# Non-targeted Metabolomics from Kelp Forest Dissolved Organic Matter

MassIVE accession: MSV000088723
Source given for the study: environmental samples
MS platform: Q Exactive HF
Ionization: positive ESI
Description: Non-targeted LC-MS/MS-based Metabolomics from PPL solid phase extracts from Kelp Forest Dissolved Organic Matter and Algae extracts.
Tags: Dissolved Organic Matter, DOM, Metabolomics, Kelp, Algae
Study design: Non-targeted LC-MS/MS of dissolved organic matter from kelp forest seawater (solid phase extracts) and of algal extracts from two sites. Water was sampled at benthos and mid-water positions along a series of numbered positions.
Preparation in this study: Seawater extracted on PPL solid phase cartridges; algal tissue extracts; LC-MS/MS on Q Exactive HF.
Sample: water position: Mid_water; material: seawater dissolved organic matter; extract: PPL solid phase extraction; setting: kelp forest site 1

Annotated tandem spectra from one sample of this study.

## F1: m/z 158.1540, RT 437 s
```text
* {158.1540, 100} (precursor)
* {116.1074, 1}
* {102.0917, 50} (C5H12NO+ (C4H8 lost))
* {57.0706, 16} (C4H9+ (C5H11NO lost))
```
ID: Likely formula C9H19NO ([M+H]+, ion C9H20NO+). Confidence 0.98.

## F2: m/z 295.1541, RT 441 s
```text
* {263.1277, 58} (C15H19O4+ (CH4O lost))
* {235.1326, 81} (C14H19O3+ (C2H4O2 lost))
* {217.1223, 82} (C14H17O2+ (C2H6O3 lost))
* {203.1065, 100} (C13H15O2+ (C3H8O3 lost))
* {203.0707, 47}
* {189.1276, 49} (C13H17O+ (C3H6O4 lost))
* {189.0910, 99} (C12H13O2+ (C4H10O3 lost))
* {175.1119, 100} (C12H15O+ (C4H8O4 lost))
* {175.0755, 93} (C11H11O2+ (C5H12O3 lost))
* {161.0962, 70} (C11H13O+ (C5H10O4 lost))
* {161.0600, 42} (C10H9O2+ (C6H14O3 lost))
* {157.1011, 54} (C12H13+ (C4H10O5 lost))
* {147.1167, 50} (C11H15+ (C5H8O5 lost))
* {147.0806, 56} (C10H11O+ (C6H12O4 lost))
* {145.1013, 56} (C11H13+ (C5H10O5 lost))
* {143.0857, 45} (C11H11+ (C5H12O5 lost))
* {133.1014, 52} (C10H13+ (C6H10O5 lost))
* {119.0860, 57} (C9H11+ (C7H12O5 lost))
```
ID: Composition C16H23O5+; not identified further. Confidence 1.00.

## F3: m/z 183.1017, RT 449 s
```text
* {183.1012, 13} (precursor)
* {168.0933, 7}
* {165.0908, 11} (C10H13O2+ (H2O lost))
* {155.0856, 11}
* {151.0754, 33} (C9H11O2+ (CH4O lost))
* {133.0648, 13} (C9H9O+ (CH6O2 lost))
* {123.0806, 100} (C8H11O+ (C2H4O2 lost))
* {123.0443, 6} (C7H7O2+ (C3H8O lost))
* {113.9641, 10}
* {109.1013, 7} (C8H13+ (C2H2O3 lost))
* {109.0651, 51} (C7H9O+ (C3H6O2 lost))
* {105.0702, 58} (C8H9+ (C2H6O3 lost))
* {95.0860, 41} (C7H11+ (C3H4O3 lost))
* {95.0494, 7} (C6H7O+ (C4H8O2 lost))
* {81.0704, 15} (C6H9+ (C4H6O3 lost))
* {79.0548, 6} (C6H7+ (C4H8O3 lost))
* {67.0549, 7} (C5H7+ (C5H8O3 lost))
* {55.0185, 14} (C3H3O+ (C7H12O2 lost))
```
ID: Composition C10H15O3+; not identified further. Confidence 0.98.

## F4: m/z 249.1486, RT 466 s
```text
* {249.1488, 35} (precursor)
* {217.1222, 63} (C14H17O2+ (CH4O lost))
* {217.0867, 20}
* {189.1274, 100} (C13H17O+ (C2H4O2 lost))
* {189.0912, 54} (C12H13O2+ (C3H8O lost))
* {175.1118, 34} (C12H15O+ (C3H6O2 lost))
* {175.0756, 26} (C11H11O2+ (C4H10O lost))
* {171.1169, 66} (C13H15+ (C2H6O3 lost))
* {161.1324, 19} (C12H17+ (C3H4O3 lost))
* {161.0961, 52} (C11H13O+ (C4H8O2 lost))
* {157.1013, 19} (C12H13+ (C3H8O3 lost))
* {147.1171, 25} (C11H15+ (C4H6O3 lost))
* {147.0805, 27} (C10H11O+ (C5H10O2 lost))
* {143.0854, 30} (C11H11+ (C4H10O3 lost))
* {133.1013, 26} (C10H13+ (C5H8O3 lost))
* {129.0701, 20} (C10H9+ (C5H12O3 lost))
* {119.0858, 30} (C9H11+ (C6H10O3 lost))
* {105.0702, 24} (C8H9+ (C7H12O3 lost))
```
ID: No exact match. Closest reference: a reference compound, CC1C(=O)OC2C1CCC1(C)C(=O)C(=O)C(O)C(C)C21 ([M+H]+ 281.1384), shifted by -31.9898 (-O2). That gives C15H20O3 ([M+H]+). The formula is firmer than the structure.

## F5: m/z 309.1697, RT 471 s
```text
* {277.1436, 49} (C16H21O4+ (CH4O lost))
* {249.1482, 54} (C15H21O3+ (C2H4O2 lost))
* {249.1099, 53}
* {231.1382, 62} (C15H19O2+ (C2H6O3 lost))
* {231.1016, 41} (C14H15O3+ (C3H10O2 lost))
* {217.1222, 83} (C14H17O2+ (C3H8O3 lost))
* {217.0862, 62}
* {203.1066, 55} (C13H15O2+ (C4H10O3 lost))
* {189.1276, 69} (C13H17O+ (C4H8O4 lost))
* {189.0910, 100} (C12H13O2+ (C5H12O3 lost))
* {175.1118, 70} (C12H15O+ (C5H10O4 lost))
* {175.0757, 72} (C11H11O2+ (C6H14O3 lost))
* {161.0960, 70} (C11H13O+ (C6H12O4 lost))
* {147.0808, 41} (C10H11O+ (C7H14O4 lost))
* {133.1014, 54} (C10H13+ (C7H12O5 lost))
* {119.0857, 44} (C9H11+ (C8H14O5 lost))
* {107.0858, 39} (C8H11+)
* {105.0703, 39} (C8H9+)
```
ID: Composition C17H25O5+; not identified further. Confidence 1.00.

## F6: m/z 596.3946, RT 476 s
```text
* {596.3945, 100} (precursor)
* {578.4901, 2}
* {578.3842, 35} (C36H52NO5+ (H2O lost))
* {560.3742, 8} (C36H50NO4+ (2 H2O lost))
* {538.3519, 2}
* {520.3451, 2}
* {219.1944, 3}
* {162.1278, 5} (C11H16N+)
* {149.0947, 2}
* {145.1011, 2} (C11H13+)
* {111.0451, 1}
* {107.0859, 2} (C8H11+)
* {105.0704, 2} (C8H9+)
* {97.0654, 1}
* {96.0811, 1} (C6H10N+)
* {93.0702, 2} (C7H9+)
* {74.0971, 34} (C4H12N+)
* {57.0705, 3} (C4H9+)
```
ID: Composition C36H54NO6+; not identified further. Confidence 0.96.

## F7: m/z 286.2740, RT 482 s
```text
* {286.2741, 100} (precursor)
* {241.2362, 2}
* {230.2480, 1}
* {226.1317, 1}
* {226.0919, 1}
* {118.0865, 37} (C5H12NO2+ (C12H24 lost))
* {85.1015, 2} (C6H13+)
* {71.0862, 5} (C5H11+)
* {58.0658, 37} (C3H8N+)
* {57.0706, 9} (C4H9+)
```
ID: Composition C17H36NO2+; not identified further. Confidence 1.00.
Chance of each structure for C17H36NO2 [M]+: 2-carboxyethyl-dodecyl-dimethylazanium, CCCCCCCCCCCC[N+](C)(C)CCC(=O)O (0.43); other (0.57)

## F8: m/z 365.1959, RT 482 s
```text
* {287.1637, 64} (C18H23O3+ (C2H6O3 lost))
* {287.1270, 55}
* {273.1116, 71}
* {259.1326, 62} (C16H19O3+ (C4H10O3 lost))
* {255.1014, 53}
* {245.1170, 100} (C15H17O3+ (C5H12O3 lost))
* {231.1019, 62} (C14H15O3+ (C6H14O3 lost))
* {227.1069, 76}
* {217.1219, 60} (C14H17O2+ (C6H12O4 lost))
* {213.0917, 71}
* {199.1118, 72} (C14H15O+ (C6H14O5 lost))
* {189.0916, 51} (C12H13O2+ (C8H16O4 lost))
* {185.1323, 52} (C14H17+ (C6H12O6 lost))
* {185.0965, 75} (C13H13O+ (C7H16O5 lost))
* {173.0966, 62} (C12H13O+ (C8H16O5 lost))
* {171.1171, 58} (C13H15+ (C7H14O6 lost))
* {157.1009, 69} (C12H13+)
* {119.0857, 58} (C9H11+)
```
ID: Composition C20H29O6+; not identified further. Confidence 1.00.

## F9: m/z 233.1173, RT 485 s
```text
* {233.1171, 90} (precursor)
* {215.1070, 30} (C14H15O2+ (H2O lost))
* {205.1224, 18} (C13H17O2+ (CO lost))
* {201.0909, 60} (C13H13O2+ (CH4O lost))
* {191.1069, 21} (C12H15O2+ (C2H2O lost))
* {191.0707, 20} (C11H11O3+ (C3H6 lost))
* {187.1116, 26} (C13H15O+ (CH2O2 lost))
* {173.1327, 51}
* {173.0962, 100} (C12H13O+ (C2H4O2 lost))
* {173.0599, 21} (C11H9O2+ (C3H8O lost))
* {159.1170, 54} (C12H15+ (C2H2O3 lost))
* {159.0806, 60} (C11H11O+ (C3H6O2 lost))
* {145.1013, 62} (C11H13+ (C3H4O3 lost))
* {145.0650, 25} (C10H9O+ (C4H8O2 lost))
* {131.0856, 51} (C10H11+ (C4H6O3 lost))
* {119.0859, 17} (C9H11+ (C5H6O3 lost))
* {117.0700, 21} (C9H9+ (C5H8O3 lost))
* {105.0703, 18} (C8H9+ (C6H8O3 lost))
```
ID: Composition C14H17O3+; not identified further. Confidence 1.00.

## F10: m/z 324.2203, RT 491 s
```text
* {324.2237, 6} (precursor)
* {306.2097, 81} (C15H32NO3S+ (H2O lost))
* {224.2375, 17} (C15H30N+ (H4O4S lost))
* {217.7674, 4}
* {124.0065, 100} (C2H6NO3S+)
* {123.1169, 6} (C9H15+)
* {109.1014, 15} (C8H13+)
* {105.9961, 16} (C2H4NO2S+)
* {97.1017, 5} (C7H13+)
* {95.0860, 28} (C7H11+)
* {83.0862, 10} (C6H11+)
* {81.0704, 23} (C6H9+)
* {71.0863, 6} (C5H11+)
* {70.0657, 7} (C4H8N+)
* {69.0706, 20} (C5H9+)
* {67.0549, 15} (C5H7+)
* {57.0708, 8} (C4H9+)
* {55.0549, 8} (C4H7+)
```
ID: Likely formula C15H33NO4S ([M+H]+, ion C15H34NO4S+). Likely class: Organic sulfonic acids and derivatives. Confidence 0.97.
Chance of each structure for C15H33NO4S [M+H]+: CCCCCCCCCCCCC(O)C(N)CS(=O)(=O)O (in silico) (0.16); other (0.84)

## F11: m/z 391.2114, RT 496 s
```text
* {313.1429, 13}
* {299.1646, 17} (C19H23O3+ (C3H8O3 lost))
* {299.1280, 13}
* {285.1493, 14} (C18H21O3+ (C4H10O3 lost))
* {271.1331, 16} (C17H19O3+ (C5H12O3 lost))
* {257.1178, 13} (C16H17O3+ (C6H14O3 lost))
* {253.1223, 18}
* {239.1427, 13} (C17H19O+ (C5H12O5 lost))
* {239.1070, 18}
* {225.1276, 15} (C16H17O+ (C6H14O5 lost))
* {225.0920, 13}
* {211.1127, 13} (C15H15O+ (C7H16O5 lost))
* {201.0913, 15} (C13H13O2+ (C9H18O4 lost))
* {173.0963, 100} (C12H13O+)
* {171.1171, 16} (C13H15+)
* {161.0961, 15} (C11H13O+)
* {145.1007, 13} (C11H13+)
* {93.0704, 14} (C7H9+)
```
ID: Likely formula C22H30O6 ([M+H]+, ion C22H31O6+). Confidence 1.00.
Chance of each structure for C22H30O6 [M+H]+: Neoquassin, COC1=CC(C)C2CC3OC(O)CC4C(C)=C(OC)C(=O)C(C2(C)C1=O)C34C (0.36); COC1=CCC2CC3OC(OC)CC4C(C)=C(OC)C(=O)C(C2(C)C1=O)C34C (0.08); other (0.56)

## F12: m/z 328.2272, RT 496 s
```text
* {328.2275, 100} (precursor)
* {190.1227, 100} (C12H16NO+ (C9H14O lost))
* {188.1071, 20} (C12H14NO+ (C9H16O lost))
* {166.1225, 9} (C10H16NO+ (C11H14O lost))
* {164.1074, 7} (C10H14NO+ (C11H16O lost))
* {162.1280, 24} (C11H16N+ (C10H14O2 lost))
* {157.1012, 7} (C12H13+ (C9H17NO2 lost))
* {151.1117, 7} (C10H15O+ (C11H15NO lost))
* {145.1015, 11} (C11H13+ (C10H17NO2 lost))
* {133.1012, 8} (C10H13+ (C11H17NO2 lost))
* {121.1016, 8} (C9H13+)
* {107.0862, 12} (C8H11+)
* {105.0701, 10} (C8H9+)
* {96.0448, 43} (C5H6NO+)
* {93.0703, 12} (C7H9+)
* {91.0546, 8} (C7H7+)
* {84.0448, 8} (C4H6NO+)
* {74.0970, 11} (C4H12N+)
```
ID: Composition C21H30NO2+; not identified further. Confidence 0.99.

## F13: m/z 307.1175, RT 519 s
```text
* {289.1078, 12} (C16H17O5+ (H2O lost))
* {275.1263, 6}
* {275.0916, 100} (C15H15O5+ (CH4O lost))
* {257.0809, 16} (C15H13O4+ (CH6O2 lost))
* {247.1335, 12}
* {229.1220, 6} (C15H17O2+ (CH2O4 lost))
* {229.0852, 9}
* {227.0695, 8}
* {219.1378, 6} (C14H19O2+ (C2O4 lost))
* {215.1069, 10} (C14H15O2+ (C2H4O4 lost))
* {205.1220, 6} (C13H17O2+ (C3H2O4 lost))
* {201.1269, 6} (C14H17O+ (C2H2O5 lost))
* {187.1119, 12} (C13H15O+ (C3H4O5 lost))
* {173.1329, 7} (C13H17+ (C3H2O6 lost))
* {173.0965, 9} (C12H13O+ (C4H6O5 lost))
* {159.1172, 10} (C12H15+ (C4H4O6 lost))
* {159.0808, 6} (C11H11O+ (C5H8O5 lost))
* {145.1019, 7} (C11H13+ (C5H6O6 lost))
```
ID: Likely formula C16H18O6 ([M+H]+, ion C16H19O6+). Confidence 0.92.

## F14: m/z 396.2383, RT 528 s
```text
* {379.2131, 11} (C21H31O6+ (NH3 lost))
* {365.1956, 8} (C20H29O6+ (CH5N lost))
* {347.1855, 70} (C20H27O5+ (CH7NO lost))
* {319.1908, 11} (C19H27O4+ (C2H7NO2 lost))
* {301.1806, 23} (C19H25O3+ (C2H9NO3 lost))
* {291.1958, 24} (C18H27O3+ (C3H7NO3 lost))
* {283.1680, 12}
* {273.1851, 24} (C18H25O2+ (C3H9NO4 lost))
* {217.8091, 21}
* {217.1227, 11} (C14H17O2+ (C7H17NO4 lost))
* {209.1540, 14} (C13H21O2+ (C8H13NO4 lost))
* {153.0914, 15} (C9H13O2+)
* {147.1170, 15} (C11H15+)
* {135.1170, 14} (C10H15+)
* {125.0598, 9} (C7H9O2+)
* {93.0704, 13} (C7H9+)
* {74.0971, 100}
* {57.0705, 16} (C4H9+)
```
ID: Composition C21H34NO6+; not identified further. Confidence 1.00.

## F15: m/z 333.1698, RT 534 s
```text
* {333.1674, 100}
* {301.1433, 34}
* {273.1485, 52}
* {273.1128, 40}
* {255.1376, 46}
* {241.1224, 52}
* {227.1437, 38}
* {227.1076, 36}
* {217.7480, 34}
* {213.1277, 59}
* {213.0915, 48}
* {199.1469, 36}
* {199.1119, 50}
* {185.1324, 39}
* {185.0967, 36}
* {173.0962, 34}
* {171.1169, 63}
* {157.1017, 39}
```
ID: No annotation.

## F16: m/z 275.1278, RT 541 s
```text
* {275.1281, 52} (precursor)
* {243.1379, 37}
* {243.1016, 36} (C15H15O3+ (CH4O lost))
* {215.1433, 59}
* {215.1069, 100} (C14H15O2+ (C2H4O2 lost))
* {201.1274, 63} (C14H17O+ (C2H2O3 lost))
* {201.0914, 52} (C13H13O2+ (C3H6O2 lost))
* {187.1119, 59} (C13H15O+ (C3H4O3 lost))
* {173.1320, 41} (C13H17+ (C3H2O4 lost))
* {173.0960, 58} (C12H13O+ (C4H6O3 lost))
* {171.1171, 28} (C13H15+ (C3H4O4 lost))
* {169.1015, 31} (C13H13+ (C3H6O4 lost))
* {159.1169, 48} (C12H15+ (C4H4O4 lost))
* {159.0805, 46} (C11H11O+ (C5H8O3 lost))
* {155.0849, 29} (C12H11+ (C4H8O4 lost))
* {145.1011, 64} (C11H13+ (C5H6O4 lost))
* {131.0856, 28} (C10H11+ (C6H8O4 lost))
* {119.0861, 26} (C9H11+ (C7H8O4 lost))
```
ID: Composition C16H19O4+; not identified further. Confidence 0.99.

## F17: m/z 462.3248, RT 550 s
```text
* {430.2982, 66} (C23H44NO4S+ (CH4O lost))
* {327.2881, 14}
* {245.2255, 16}
* {216.8969, 24}
* {136.0428, 14} (C4H10NO2S+)
* {134.0271, 72} (C4H8NO2S+)
* {119.0857, 13} (C9H11+)
* {109.1015, 17} (C8H13+)
* {102.0557, 18} (C4H8NO2+)
* {97.1015, 18} (C7H13+)
* {95.0858, 31} (C7H11+)
* {83.0859, 28} (C6H11+)
* {81.0704, 26} (C6H9+)
* {74.0970, 100} (C4H12N+)
* {69.0705, 31} (C5H9+)
* {67.0548, 13} (C5H7+)
* {57.0706, 19} (C4H9+)
* {55.0548, 13} (C4H7+)
```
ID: Likely formula C24H47NO5S ([M+H]+, ion C24H48NO5S+). Likely class: Carboxylic acids and derivatives. Confidence 0.94.

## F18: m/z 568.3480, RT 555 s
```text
* {269.1534, 9} (C18H21O2+)
* {225.1278, 4}
* {223.1115, 5} (C16H15O+)
* {177.1122, 8} (C8H17O4+)
* {165.0909, 12} (C10H13O2+)
* {149.0960, 6} (C10H13O+)
* {147.0806, 14} (C10H11O+)
* {133.0861, 42} (C6H13O3+)
* {131.0857, 10} (C10H11+)
* {121.0650, 90} (C8H9O+)
* {119.0496, 6} (C8H7O+)
* {105.0702, 100} (C8H9+)
* {93.0702, 6} (C7H9+)
* {91.0546, 4} (C7H7+)
* {89.0602, 86} (C4H9O2+)
* {87.0446, 9} (C4H7O2+)
* {74.0970, 44}
* {57.0707, 6} (C4H9+)
```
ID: Composition C30H50NO9+; not identified further. Confidence 0.92.

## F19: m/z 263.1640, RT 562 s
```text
* {263.1652, 60} (precursor)
* {231.1382, 56} (C15H19O2+ (CH4O lost))
* {203.1428, 100} (C14H19O+ (C2H4O2 lost))
* {203.1071, 86} (C13H15O2+ (C3H8O lost))
* {189.1269, 40} (C13H17O+ (C3H6O2 lost))
* {189.0908, 72} (C12H13O2+ (C4H10O lost))
* {185.1323, 51} (C14H17+ (C2H6O3 lost))
* {175.1481, 50} (C13H19+ (C3H4O3 lost))
* {175.1117, 62} (C12H15O+ (C4H8O2 lost))
* {161.1322, 36} (C12H17+ (C4H6O3 lost))
* {161.0960, 71} (C11H13O+ (C5H10O2 lost))
* {157.1013, 52} (C12H13+ (C4H10O3 lost))
* {147.1167, 38} (C11H15+ (C5H8O3 lost))
* {147.0804, 37} (C10H11O+ (C6H12O2 lost))
* {143.0854, 41} (C11H11+ (C5H12O3 lost))
* {133.1012, 46} (C10H13+ (C6H10O3 lost))
* {119.0857, 62} (C9H11+ (C7H12O3 lost))
* {105.0704, 40} (C8H9+ (C8H14O3 lost))
```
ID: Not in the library, but it fragments like Damsin (C=C1C(=O)OC2C1CCC(C)C1CCC(=O)C12C) offset by +14.0157 = +CH2. Formula C16H22O3, [M+H]+. The link is tentative.

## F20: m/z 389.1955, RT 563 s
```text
* {389.1967, 100} (precursor)
* {357.1670, 23}
* {329.1751, 26} (C20H25O4+ (C2H4O2 lost))
* {311.1634, 30}
* {297.1488, 29} (C19H21O3+ (C3H8O3 lost))
* {297.1110, 24}
* {283.1692, 23} (C19H23O2+ (C3H6O4 lost))
* {279.1372, 26}
* {269.1533, 31} (C18H21O2+ (C4H8O4 lost))
* {255.1381, 27} (C17H19O2+ (C5H10O4 lost))
* {251.1426, 23} (C18H19O+ (C4H10O5 lost))
* {223.1116, 24} (C16H15O+ (C6H14O5 lost))
* {183.1168, 24} (C14H15+)
* {173.0960, 24} (C12H13O+)
* {159.1175, 23} (C12H15+)
* {119.0858, 24} (C9H11+)
* {107.0857, 27} (C8H11+)
* {95.0856, 23} (C7H11+)
```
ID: Composition C22H29O6+; not identified further. Confidence 1.00.

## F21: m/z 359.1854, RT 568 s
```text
* {359.1862, 100} (precursor)
* {327.1587, 40} (C20H23O4+ (CH4O lost))
* {299.1643, 52} (C19H23O3+ (C2H4O2 lost))
* {299.1274, 29} (C18H19O4+ (C3H8O lost))
* {285.1492, 48} (C18H21O3+ (C3H6O2 lost))
* {281.1542, 38} (C19H21O2+ (C2H6O3 lost))
* {267.1382, 41} (C18H19O2+ (C3H8O3 lost))
* {253.1559, 27}
* {253.1241, 29}
* {239.1436, 47} (C17H19O+ (C4H8O4 lost))
* {225.1275, 40} (C16H17O+ (C5H10O4 lost))
* {211.1476, 29} (C16H19+ (C5H8O5 lost))
* {211.1127, 40} (C15H15O+ (C6H12O4 lost))
* {197.0970, 30} (C14H13O+ (C7H14O4 lost))
* {183.1172, 29} (C14H15+ (C7H12O5 lost))
* {171.1165, 27} (C13H15+ (C8H12O5 lost))
* {133.1005, 27} (C10H13+)
* {107.0860, 26} (C8H11+)
```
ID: Composition C21H27O5+; not identified further. Confidence 1.00.

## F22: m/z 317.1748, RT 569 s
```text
* {317.1734, 100} (precursor)
* {285.1486, 35} (C18H21O3+ (CH4O lost))
* {271.1687, 29}
* {257.1534, 59} (C17H21O2+ (C2H4O2 lost))
* {257.1174, 43} (C16H17O3+ (C3H8O lost))
* {243.1737, 31}
* {243.1381, 43} (C16H19O2+ (C3H6O2 lost))
* {239.1432, 34} (C17H19O+ (C2H6O3 lost))
* {229.1230, 38} (C15H17O2+ (C4H8O2 lost))
* {225.1278, 33} (C16H17O+ (C3H8O3 lost))
* {215.1073, 36} (C14H15O2+ (C5H10O2 lost))
* {211.1476, 32} (C16H19+ (C3H6O4 lost))
* {197.1321, 45} (C15H17+ (C4H8O4 lost))
* {197.0963, 30} (C14H13O+ (C5H12O3 lost))
* {183.1170, 32} (C14H15+ (C5H10O4 lost))
* {159.1170, 31} (C12H15+ (C7H10O4 lost))
* {145.1014, 29} (C11H13+ (C8H12O4 lost))
* {133.1014, 30} (C10H13+ (C9H12O4 lost))
```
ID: Composition C19H25O4+; not identified further. Confidence 0.99.

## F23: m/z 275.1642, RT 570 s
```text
* {275.1638, 100} (precursor)
* {243.1382, 41} (C16H19O2+ (CH4O lost))
* {215.1429, 84} (C15H19O+ (C2H4O2 lost))
* {215.1070, 96} (C14H15O2+ (C3H8O lost))
* {201.1275, 66} (C14H17O+ (C3H6O2 lost))
* {201.0920, 43} (C13H13O2+ (C4H10O lost))
* {187.1477, 35} (C14H19+ (C3H4O3 lost))
* {187.1116, 63} (C13H15O+ (C4H8O2 lost))
* {173.1328, 56} (C13H17+ (C4H6O3 lost))
* {173.0964, 63} (C12H13O+ (C5H10O2 lost))
* {159.1168, 45} (C12H15+ (C5H8O3 lost))
* {159.0805, 50} (C11H11O+ (C6H12O2 lost))
* {147.0800, 34} (C10H11O+ (C7H12O2 lost))
* {145.1011, 52} (C11H13+ (C6H10O3 lost))
* {135.0806, 52} (C9H11O+ (C8H12O2 lost))
* {131.0859, 37} (C10H11+ (C7H12O3 lost))
* {119.0859, 40} (C9H11+ (C8H12O3 lost))
* {107.0858, 63} (C8H11+ (C9H12O3 lost))
```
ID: Composition C17H23O3+; not identified further. Confidence 1.00.

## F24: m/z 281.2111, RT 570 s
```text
* {239.1072, 36}
* {221.1543, 21} (C14H21O2+ (C3H8O lost))
* {221.1327, 27}
* {207.1379, 22} (C13H19O2+ (C4H10O lost))
* {203.1433, 22} (C14H19O+ (C3H10O2 lost))
* {193.1224, 30} (C12H17O2+ (C5H12O lost))
* {189.1267, 27}
* {179.1066, 36} (C11H15O2+ (C6H14O lost))
* {175.1483, 22} (C13H19+ (C4H10O3 lost))
* {161.1325, 25} (C12H17+ (C5H12O3 lost))
* {161.0966, 28}
* {151.1118, 26} (C10H15O+ (C7H14O2 lost))
* {147.1171, 38} (C11H15+ (C6H14O3 lost))
* {133.1011, 49} (C10H13+ (C7H16O3 lost))
* {119.0857, 49} (C9H11+ (C8H18O3 lost))
* {115.0393, 100} (C5H7O3+ (C12H22 lost))
* {95.0860, 26} (C7H11+ (C10H18O3 lost))
* {57.0706, 22} (C4H9+)
```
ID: Composition C17H29O3+; not identified further. Confidence 0.97.

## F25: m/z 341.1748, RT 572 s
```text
* {341.1745, 39} (precursor)
* {326.1513, 42} (C20H22O4+•)
* {310.1565, 11} (C20H22O3+•)
* {309.1483, 20} (C20H21O3+ (CH4O lost))
* {294.1260, 5}
* {281.1540, 8} (C19H21O2+ (C2H4O2 lost))
* {278.1301, 7}
* {277.1227, 6} (C19H17O2+ (C2H8O2 lost))
* {267.1380, 100} (C18H19O2+ (C3H6O2 lost))
* {254.1301, 32} (C17H18O2+•)
* {253.1224, 18} (C17H17O2+ (C4H8O2 lost))
* {252.1145, 30} (C17H16O2+•)
* {249.1273, 10} (C18H17O+ (C3H8O3 lost))
* {239.1070, 13} (C16H15O2+ (C5H10O2 lost))
* {237.1278, 8} (C17H17O+ (C4H8O3 lost))
* {235.1124, 5} (C17H15O+ (C4H10O3 lost))
* {223.1120, 20} (C16H15O+ (C5H10O3 lost))
* {207.1171, 6} (C16H15+ (C5H10O4 lost))
```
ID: Composition C21H25O4+; not identified further. Confidence 0.99.

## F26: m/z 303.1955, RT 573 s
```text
* {303.1956, 100} (precursor)
* {243.1379, 87} (C16H19O2+ (C3H8O lost))
* {243.1028, 35}
* {229.1225, 54} (C15H17O2+ (C4H10O lost))
* {225.1277, 41} (C16H17O+ (C3H10O2 lost))
* {215.1433, 41} (C15H19O+ (C4H8O2 lost))
* {215.1069, 32} (C14H15O2+ (C5H12O lost))
* {211.1116, 46}
* {201.1282, 33} (C14H17O+ (C5H10O2 lost))
* {197.1322, 33} (C15H17+ (C4H10O3 lost))
* {187.1116, 42} (C13H15O+ (C6H12O2 lost))
* {183.1167, 57} (C14H15+ (C5H12O3 lost))
* {173.0960, 38} (C12H13O+ (C7H14O2 lost))
* {169.1014, 36} (C13H13+ (C6H14O3 lost))
* {159.1170, 32} (C12H15+ (C7H12O3 lost))
* {145.1012, 34} (C11H13+ (C8H14O3 lost))
* {133.1016, 32} (C10H13+ (C9H14O3 lost))
* {107.0858, 35} (C8H11+ (C11H16O3 lost))
```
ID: Composition C19H27O3+; not identified further. Confidence 1.00.

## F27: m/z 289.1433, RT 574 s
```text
* {289.1437, 52} (precursor)
* {257.1532, 37}
* {257.1174, 43} (C16H17O3+ (CH4O lost))
* {229.1593, 51}
* {229.1226, 100} (C15H17O2+ (C2H4O2 lost))
* {215.1428, 46} (C15H19O+ (C2H2O3 lost))
* {215.1071, 49} (C14H15O2+ (C3H6O2 lost))
* {201.1275, 47} (C14H17O+ (C3H4O3 lost))
* {201.0913, 33} (C13H13O2+ (C4H8O2 lost))
* {187.1116, 49} (C13H15O+ (C4H6O3 lost))
* {183.1175, 33} (C14H15+ (C3H6O4 lost))
* {173.1327, 35} (C13H17+ (C4H4O4 lost))
* {173.0964, 50} (C12H13O+ (C5H8O3 lost))
* {169.1012, 41} (C13H13+ (C4H8O4 lost))
* {159.1170, 41} (C12H15+ (C5H6O4 lost))
* {145.1012, 36} (C11H13+ (C6H8O4 lost))
* {131.0858, 37} (C10H11+ (C7H10O4 lost))
* {119.0859, 33} (C9H11+ (C8H10O4 lost))
```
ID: Composition C17H21O4+; not identified further. Confidence 0.99.

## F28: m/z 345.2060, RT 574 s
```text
* {345.2068, 31} (precursor)
* {313.1801, 18} (C20H25O3+ (CH4O lost))
* {295.1689, 36} (C20H23O2+ (CH6O2 lost))
* {285.1854, 21} (C19H25O2+ (C2H4O2 lost))
* {285.1487, 27} (C18H21O3+ (C3H8O lost))
* {271.1337, 16} (C17H19O3+ (C4H10O lost))
* {267.1739, 100} (C19H23O+ (C2H6O3 lost))
* {267.1396, 18}
* {257.1542, 15} (C17H21O2+ (C4H8O2 lost))
* {253.1229, 16}
* {225.1275, 33} (C16H17O+ (C5H12O3 lost))
* {211.1480, 47} (C16H19+ (C5H10O4 lost))
* {211.1130, 22} (C15H15O+ (C6H14O3 lost))
* {197.1325, 24} (C15H17+ (C6H12O4 lost))
* {183.1172, 20} (C14H15+ (C7H14O4 lost))
* {169.1015, 16} (C13H13+ (C8H16O4 lost))
* {157.1016, 16} (C12H13+ (C9H16O4 lost))
* {147.0806, 23} (C10H11O+ (C11H18O3 lost))
```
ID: Composition C21H29O4+; not identified further. Confidence 1.00.

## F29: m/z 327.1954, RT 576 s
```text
* {327.1948, 58} (precursor)
* {295.1691, 26} (C20H23O2+ (CH4O lost))
* {267.1739, 100} (C19H23O+ (C2H4O2 lost))
* {267.1375, 36} (C18H19O2+ (C3H8O lost))
* {267.1017, 16}
* {253.1577, 15}
* {253.1221, 23} (C17H17O2+ (C4H10O lost))
* {239.1425, 19} (C17H19O+ (C4H8O2 lost))
* {225.1274, 61} (C16H17O+ (C5H10O2 lost))
* {211.1478, 18} (C16H19+ (C5H8O3 lost))
* {211.1112, 19} (C15H15O+ (C6H12O2 lost))
* {197.1323, 18} (C15H17+ (C6H10O3 lost))
* {183.1167, 13} (C14H15+ (C7H12O3 lost))
* {171.1165, 14} (C13H15+ (C8H12O3 lost))
* {159.1176, 16} (C12H15+ (C9H12O3 lost))
* {119.0856, 18} (C9H11+)
* {95.0857, 15} (C7H11+)
* {81.0703, 14} (C6H9+)
```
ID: Composition C21H27O3+; not identified further. Confidence 0.98.
